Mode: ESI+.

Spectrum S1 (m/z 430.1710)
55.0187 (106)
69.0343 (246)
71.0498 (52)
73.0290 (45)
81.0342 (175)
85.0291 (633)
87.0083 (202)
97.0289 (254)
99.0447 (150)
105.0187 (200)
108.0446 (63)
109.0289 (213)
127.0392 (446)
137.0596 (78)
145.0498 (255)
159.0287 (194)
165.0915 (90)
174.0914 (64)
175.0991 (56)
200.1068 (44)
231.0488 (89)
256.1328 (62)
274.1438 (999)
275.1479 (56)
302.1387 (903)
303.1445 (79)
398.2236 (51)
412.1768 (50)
The ion is C19H28NO10+. Energy setting: 27.5.
Peaks:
55.0187 C3H3O+
69.0343 C4H5O+
71.0498 C4H7O+
73.0290 C3H5O2+
81.0342 C5H5O+
85.0291 C4H5O2+
87.0083 C3H3O3+
97.0289 C5H5O2+
99.0447 C5H7O2+
105.0187 C3H5O4+
109.0289 C6H5O2+
127.0392 C6H7O3+
137.0596 C8H9O2+
145.0498 C6H9O4+
159.0287 C6H7O5+
165.0915 C10H13O2+
174.0914 C11H12NO+
200.1068 C13H14NO+
256.1328 C16H18NO2+
274.1438 C16H20NO3+
302.1387 C17H20NO4+

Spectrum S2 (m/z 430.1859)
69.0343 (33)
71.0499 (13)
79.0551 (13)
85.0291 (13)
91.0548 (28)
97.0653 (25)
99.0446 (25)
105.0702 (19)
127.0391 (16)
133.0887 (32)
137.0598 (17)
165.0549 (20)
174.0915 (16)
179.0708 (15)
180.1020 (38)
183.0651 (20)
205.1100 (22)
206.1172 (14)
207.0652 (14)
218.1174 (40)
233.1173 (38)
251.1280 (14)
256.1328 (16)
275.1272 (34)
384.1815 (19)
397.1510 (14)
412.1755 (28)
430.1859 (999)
Ion C23H28NO7+, likely [M+H]+ of C23H27NO7; structure open. Energy setting: 27.5.
Peaks:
69.0343 C4H5O+
71.0499 C4H7O+
79.0551 C6H7+
85.0291 C4H5O2+
91.0548 C7H7+
97.0653 C6H9O+
99.0446 C5H7O2+
105.0702 C8H9+
127.0391 C6H7O3+
133.0887 C9H11N+•
137.0598 C8H9O2+
165.0549 C9H9O3+
174.0915 C11H12NO+
179.0708 C10H11O3+
180.1020 C10H14NO2+
183.0651 C9H11O4+
205.1100 C12H15NO2+•
206.1172 C12H16NO2+
207.0652 C11H11O4+
218.1174 C13H16NO2+
233.1173 C14H17O3+
251.1280 C14H19O4+
256.1328 C16H18NO2+
275.1272 C16H19O4+
384.1815 C22H26NO5+ (loss of CH2O2)
397.1510 C22H23NO6+•
412.1755 C23H26NO6+ (loss of H2O)
430.1859 precursor

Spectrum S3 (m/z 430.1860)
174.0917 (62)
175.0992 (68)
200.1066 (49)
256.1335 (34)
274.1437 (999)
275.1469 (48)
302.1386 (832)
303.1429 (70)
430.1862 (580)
Ion C23H28NO7+, likely [M+H]+ of C23H27NO7; structure open. Energy setting: 27.5.
Peaks:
174.0917 C11H12NO+
200.1066 C13H14NO+
274.1437 C16H20NO3+
302.1386 C17H20NO4+
430.1862 precursor

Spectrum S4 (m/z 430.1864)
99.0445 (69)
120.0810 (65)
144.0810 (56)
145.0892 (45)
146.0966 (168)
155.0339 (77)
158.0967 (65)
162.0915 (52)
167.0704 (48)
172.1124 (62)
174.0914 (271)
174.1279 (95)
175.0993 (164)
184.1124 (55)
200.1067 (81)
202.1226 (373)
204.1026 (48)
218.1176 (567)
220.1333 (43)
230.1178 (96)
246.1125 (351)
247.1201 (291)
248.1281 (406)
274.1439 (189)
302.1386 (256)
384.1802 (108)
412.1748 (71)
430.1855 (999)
Ion C23H28NO7+, likely [M+H]+ of C23H27NO7; structure open. Energy setting: 27.5.
Peaks:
99.0445 C5H7O2+
120.0810 C8H10N+
144.0810 C10H10N+
146.0966 C10H12N+
155.0339 C7H7O4+
158.0967 C11H12N+
162.0915 C10H12NO+
167.0704 C9H11O3+
172.1124 C12H14N+
174.0914 C11H12NO+
174.1279 C12H16N+
175.0993 C11H13NO+•
184.1124 C13H14N+
200.1067 C13H14NO+
202.1226 C13H16NO+
204.1026 C12H14NO2+
218.1176 C13H16NO2+
220.1333 C13H18NO2+
230.1178 C14H16NO2+
246.1125 C14H16NO3+
247.1201 C14H17NO3+•
248.1281 C14H18NO3+
274.1439 C16H20NO3+
302.1386 C17H20NO4+
384.1802 C22H26NO5+ (loss of CH2O2)
412.1748 C23H26NO6+ (loss of H2O)
430.1855 precursor

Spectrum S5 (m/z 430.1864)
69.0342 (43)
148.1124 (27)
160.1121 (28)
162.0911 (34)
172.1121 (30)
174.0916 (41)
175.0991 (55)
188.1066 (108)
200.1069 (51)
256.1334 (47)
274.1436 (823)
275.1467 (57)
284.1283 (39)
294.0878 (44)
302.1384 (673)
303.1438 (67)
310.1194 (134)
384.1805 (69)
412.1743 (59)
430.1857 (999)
Ion C23H28NO7+, likely [M+H]+ of C23H27NO7; structure open. Energy setting: 27.5.
Peaks:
69.0342 C4H5O+
162.0911 C10H12NO+
174.0916 C11H12NO+
188.1066 C12H14NO+
200.1069 C13H14NO+
256.1334 C16H18NO2+
274.1436 C16H20NO3+
284.1283 C17H18NO3+
302.1384 C17H20NO4+
310.1194 C19H18O4+•
384.1805 C22H26NO5+ (loss of CH2O2)
412.1743 C23H26NO6+ (loss of H2O)
430.1857 precursor

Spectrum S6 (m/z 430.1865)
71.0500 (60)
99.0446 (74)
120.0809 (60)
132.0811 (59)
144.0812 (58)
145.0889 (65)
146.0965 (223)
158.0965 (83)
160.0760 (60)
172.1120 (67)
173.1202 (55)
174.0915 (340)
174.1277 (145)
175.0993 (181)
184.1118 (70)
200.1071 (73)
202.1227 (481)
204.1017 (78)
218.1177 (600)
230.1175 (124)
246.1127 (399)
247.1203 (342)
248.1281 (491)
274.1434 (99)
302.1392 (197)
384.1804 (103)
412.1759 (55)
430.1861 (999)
Ion C23H28NO7+, likely [M+H]+ of C23H27NO7; structure open. Energy setting: 27.5.
Peaks:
71.0500 C4H7O+
99.0446 C5H7O2+
120.0809 C8H10N+
132.0811 C9H10N+
144.0812 C10H10N+
145.0889 C10H11N+•
146.0965 C10H12N+
158.0965 C11H12N+
160.0760 C10H10NO+
172.1120 C12H14N+
174.0915 C11H12NO+
174.1277 C12H16N+
175.0993 C11H13NO+•
184.1118 C13H14N+
200.1071 C13H14NO+
202.1227 C13H16NO+
204.1017 C12H14NO2+
218.1177 C13H16NO2+
230.1175 C14H16NO2+
246.1127 C14H16NO3+
247.1203 C14H17NO3+•
248.1281 C14H18NO3+
274.1434 C16H20NO3+
302.1392 C17H20NO4+
384.1804 C22H26NO5+ (loss of CH2O2)
412.1759 C23H26NO6+ (loss of H2O)
430.1861 precursor

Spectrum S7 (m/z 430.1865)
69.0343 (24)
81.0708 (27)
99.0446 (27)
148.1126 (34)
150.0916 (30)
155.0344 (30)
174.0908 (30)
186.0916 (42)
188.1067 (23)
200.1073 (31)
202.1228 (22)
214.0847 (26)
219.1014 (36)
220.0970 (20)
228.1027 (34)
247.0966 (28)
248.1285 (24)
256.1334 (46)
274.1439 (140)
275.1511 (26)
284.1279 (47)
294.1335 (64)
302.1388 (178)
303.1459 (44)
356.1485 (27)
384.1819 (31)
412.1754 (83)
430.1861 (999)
Ion C23H28NO7+, likely [M+H]+ of C23H27NO7; structure open. Energy setting: 27.5.
Candidates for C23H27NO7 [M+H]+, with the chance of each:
COC1=C(C)C(=O)OC12C(=O)C(C)=C1C(=O)CCCN3C(C4CC(C)C(=O)O4)CCC132 (in silico) 16%
none of these 84%
Peaks:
69.0343 C4H5O+
81.0708 C6H9+
99.0446 C5H7O2+
148.1126 C10H14N+
150.0916 C9H12NO+
155.0344 C7H7O4+
174.0908 C11H12NO+
186.0916 C12H12NO+
188.1067 C12H14NO+
200.1073 C13H14NO+
202.1228 C13H16NO+
219.1014 C13H15O3+
220.0970 C12H14NO3+
228.1027 C14H14NO2+
247.0966 C14H15O4+
248.1285 C14H18NO3+
256.1334 C16H18NO2+
274.1439 C16H20NO3+
275.1511 C16H21NO3+•
284.1279 C17H18NO3+
294.1335 C15H20NO5+
302.1388 C17H20NO4+
303.1459 C17H21NO4+•
356.1485 C20H22NO5+ (loss of C3H6O2)
384.1819 C22H26NO5+ (loss of CH2O2)
412.1754 C23H26NO6+ (loss of H2O)
430.1861 precursor

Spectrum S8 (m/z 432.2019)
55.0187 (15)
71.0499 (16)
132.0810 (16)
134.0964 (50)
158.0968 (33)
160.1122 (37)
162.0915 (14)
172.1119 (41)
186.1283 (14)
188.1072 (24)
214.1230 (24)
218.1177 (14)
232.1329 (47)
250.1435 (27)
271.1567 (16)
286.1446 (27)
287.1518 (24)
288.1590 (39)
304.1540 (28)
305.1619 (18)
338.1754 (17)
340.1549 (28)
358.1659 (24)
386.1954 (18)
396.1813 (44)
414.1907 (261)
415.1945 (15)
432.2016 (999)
The ion is C23H30NO7+. Likely class: Azepanes. Energy setting: 27.5.
Peaks:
55.0187 C3H3O+
71.0499 C4H7O+
132.0810 C9H10N+
134.0964 C9H12N+
158.0968 C11H12N+
160.1122 C11H14N+
162.0915 C10H12NO+
172.1119 C12H14N+
186.1283 C13H16N+
188.1072 C12H14NO+
214.1230 C14H16NO+
218.1177 C13H16NO2+
232.1329 C14H18NO2+
250.1435 C14H20NO3+
286.1446 C17H20NO3+
288.1590 C17H22NO3+
304.1540 C17H22NO4+
338.1754 C21H24NO3+ (loss of C2H6O4)
340.1549 C20H22NO4+ (loss of C3H8O3)
358.1659 C20H24NO5+ (loss of C3H6O2)
386.1954 C22H28NO5+ (loss of CH2O2)
396.1813 C23H26NO5+ (loss of 2 H2O)
414.1907 C23H28NO6+ (loss of H2O)
432.2016 precursor

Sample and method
Study organism: Stemona japonica
MS platform: Q Exactive
Project: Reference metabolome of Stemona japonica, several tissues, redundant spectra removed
